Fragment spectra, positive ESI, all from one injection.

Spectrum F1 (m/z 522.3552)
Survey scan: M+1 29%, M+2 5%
- very strong: 104.1075 [C5H14NO+]	184.0734 [C5H15NO4P+]
- medium: 86.0972 [C5H12N+]	504.3457 [C26H51NO6P+]	522.3557 [precursor]
Result: lysophosphatidylcholine; LPC 18:1; C26H52NO7P; [M+H]+. It comes off at 1.6 min. CE 30.

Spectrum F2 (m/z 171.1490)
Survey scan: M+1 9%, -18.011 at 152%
- very strong: 89.0717 [C3H9N2O+]	171.1493 [precursor]
- strong: 72.0453 [C3H6NO+]
- medium: 83.0865 [C6H11+]
- weak: 55.0554 [C4H7+]
Result: C9H19N2O+; most likely C9H18N2O as [M+H]+. No structure assigned. It comes off at 1.6 min. CE 30.
Possible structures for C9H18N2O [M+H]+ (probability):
3-Cyclohexyl-1,1-dimethylurea, CN(C)C(=O)NC1CCCCC1, p=0.28
other, p=0.72

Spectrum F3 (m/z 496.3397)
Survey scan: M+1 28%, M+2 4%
- very strong: 104.1074 [C5H14NO+]	184.0733 [C5H15NO4P+]
- medium: 86.0972 [C5H12N+]	107.8517	207.7832	208.8573	215.8077	379.4620
Result: LPC 16:0, C24H50NO7P, [M+H]+; lysophosphatidylcholine by its class-specific fragments. Branching and the place of the chain on the backbone are not determined. It comes off at 1.6 min. CE 30.

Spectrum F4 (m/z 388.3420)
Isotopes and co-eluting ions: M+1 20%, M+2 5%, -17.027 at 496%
- very strong: 129.0551 [C6H9O3+]	147.0653 [C6H11O4+]
- strong: 71.0864 [C5H11+]	101.0599 [C5H9O2+]	111.0444 [C6H7O2+]
Result: The ion is C22H46NO4+. Class: Fatty Acyls. It comes off at 1.6 min. CE 30.

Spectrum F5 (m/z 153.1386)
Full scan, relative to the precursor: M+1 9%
- very strong: 153.1387 [precursor]
- weak: 93.0709 [C7H9+]	97.0767 [C5H9N2+]	111.0810	112.8898	123.0928 [C7H11N2+]	124.0996
Result: The ion is C9H17N2+. It comes off at 1.6 min. CE 30.

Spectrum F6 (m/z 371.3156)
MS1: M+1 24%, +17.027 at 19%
- very strong: 129.0549 [C6H9O3+]
- strong: 101.0603 [C5H9O2+]	111.0445 [C6H7O2+]	147.0654 [C6H11O4+]
- medium: 57.0709 [C4H9+ from *CCCC]	71.0866 [C5H11+]
- weak: 83.0501 [C5H7O+]	285.9690
Result: Di(2-ethylhexyl) adipate, C22H42O4, [M+H]+, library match (level 2). SMILES C(OC(=O)CCCCC(=O)OCC(CC)CCCC)C(CC)CCCC. It comes off at 1.7 min. CE 30.

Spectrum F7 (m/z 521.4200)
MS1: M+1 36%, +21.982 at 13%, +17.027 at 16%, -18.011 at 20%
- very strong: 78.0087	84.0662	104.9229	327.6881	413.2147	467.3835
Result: Not annotated. It comes off at 1.7 min. CE 30.

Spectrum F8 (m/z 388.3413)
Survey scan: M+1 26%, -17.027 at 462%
- very strong: 129.0548 [C6H9O3+]	147.0651 [C6H11O4+]
- strong: 57.0707 [C4H9+]	101.0605 [C5H9O2+]	111.0447 [C6H7O2+]
- medium: 71.0862 [C5H11+]	116.1025
Result: The ion is C22H46NO4+. It comes off at 1.8 min. CE 30.

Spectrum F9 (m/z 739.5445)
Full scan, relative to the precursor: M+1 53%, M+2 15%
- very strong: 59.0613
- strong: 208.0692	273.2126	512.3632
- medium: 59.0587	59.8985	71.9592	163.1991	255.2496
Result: No annotation. It comes off at 1.8 min. CE 30.

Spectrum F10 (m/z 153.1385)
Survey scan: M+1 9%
- very strong: 153.1388 [precursor]
- weak: 83.0613 [C4H7N2+]	110.0843	111.0806	123.0924 [C7H11N2+]	124.0998	149.9182
Result: The ion is C9H17N2+. It comes off at 1.8 min. CE 30.

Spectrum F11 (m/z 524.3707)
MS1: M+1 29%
- very strong: 104.1075 [C5H14NO+]	184.0734 [C5H15NO4P+]
- medium: 86.0972 [C5H12N+]	506.3598	524.3703 [precursor]
Result: LPC 18:0, C26H54NO7P, [M+H]+; lysophosphatidylcholine by its class-specific fragments. Branching and the place of the chain on the backbone are not determined. It comes off at 1.8 min. CE 30.

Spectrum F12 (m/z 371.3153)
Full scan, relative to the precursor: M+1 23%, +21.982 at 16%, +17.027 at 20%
- very strong: 129.0547 [C6H9O3+]
- strong: 71.0863 [C5H11+]	101.0601 [C5H9O2+]	111.0443 [C6H7O2+]	147.0653 [C6H11O4+]
- medium: 57.0709 [C4H9+ from *CCCC]
- weak: 83.0499 [C5H7O+]	268.2639
Result: Neutral formula C22H42O4 ([M+H]+); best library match Di(2-ethylhexyl) adipate, SMILES CCCCC(CC)COC(=O)CCCCC(=O)OCC(CC)CCCC. It comes off at 1.8 min. CE 30.

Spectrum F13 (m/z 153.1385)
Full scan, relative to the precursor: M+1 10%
- very strong: 153.1387 [precursor]
- weak: 83.0611 [C4H7N2+]	97.0766 [C5H9N2+]	110.0844	111.0809	123.0919 [C7H11N2+]	124.0997
Result: The ion is C9H17N2+. It comes off at 2.0 min. CE 30.

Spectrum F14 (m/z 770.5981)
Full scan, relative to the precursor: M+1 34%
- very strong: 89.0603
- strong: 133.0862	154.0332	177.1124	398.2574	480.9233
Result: Unassigned. It comes off at 2.0 min. CE 30.

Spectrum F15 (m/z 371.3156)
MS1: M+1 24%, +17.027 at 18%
- very strong: 129.0548 [C6H9O3+]
- strong: 71.0864 [C5H11+]	101.0602 [C5H9O2+]	111.0445 [C6H7O2+]	147.0650 [C6H11O4+]
- medium: 57.0709 [C4H9+ from *CCCC]
- weak: 55.0552 [C4H7+]
Result: C22H42O4, seen as [M+H]+. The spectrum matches Di(2-ethylhexyl) adipate, CCCCC(CC)COC(=O)CCCCC(=O)OCC(CC)CCCC (MSI level 2). It comes off at 2.0 min. CE 30.

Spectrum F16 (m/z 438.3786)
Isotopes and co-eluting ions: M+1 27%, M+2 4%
- very strong: 89.0605	133.0863
- strong: 57.0711 [C4H9+]	71.0861 [C5H11+]	258.7623
Result: C23H52NO6+; most likely C23H48O6 as [M+NH4]+. No structure assigned. It comes off at 2.0 min. CE 30.
Possible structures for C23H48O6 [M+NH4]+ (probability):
2-[2-[2-[2-(2-tridecoxyethoxy)ethoxy]ethoxy]ethoxy]ethanol, CCCCCCCCCCCCCOCCOCCOCCOCCOCCO, p=0.28
other, p=0.72

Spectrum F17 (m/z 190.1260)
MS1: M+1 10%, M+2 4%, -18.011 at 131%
- very strong: 190.1255 [precursor]
- strong: 57.0708 [C4H9+]	134.0637 [C5H12NOS+]
- medium: 147.1009
Result: The ion is C9H20NOS+. It comes off at 2.0 min. CE 30.

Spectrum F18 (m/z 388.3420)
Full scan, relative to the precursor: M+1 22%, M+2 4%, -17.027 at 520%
- very strong: 129.0550 [C6H9O3+]	147.0650 [C6H11O4+]
- strong: 111.0444 [C6H7O2+]
- medium: 57.0708 [C4H9+ from *CCCC]	71.0863 [C5H11+]	79.9154	101.0602 [C5H9O2+]	108.8662	308.2125
Result: [M+NH4]+ of C22H42O4: Di(2-ethylhexyl) adipate, CCCCC(CC)COC(=O)CCCCC(=O)OCC(CC)CCCC. It comes off at 2.1 min. CE 30.
Possible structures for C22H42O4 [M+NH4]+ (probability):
Di(2-ethylhexyl) adipate, CCCCC(CC)COC(=O)CCCCC(=O)OCC(CC)CCCC, p=0.92
other, p=0.08

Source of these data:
Species: Homo sapiens
Acquired on: Thermo Q Exactive Orbitrap
Material: whole blood
Extract: methanol
Method: reversed-phase C18, positive mode
Clinical group: healthy control
This injection: sample source: Whole blood; disease state: Healthy control
Project: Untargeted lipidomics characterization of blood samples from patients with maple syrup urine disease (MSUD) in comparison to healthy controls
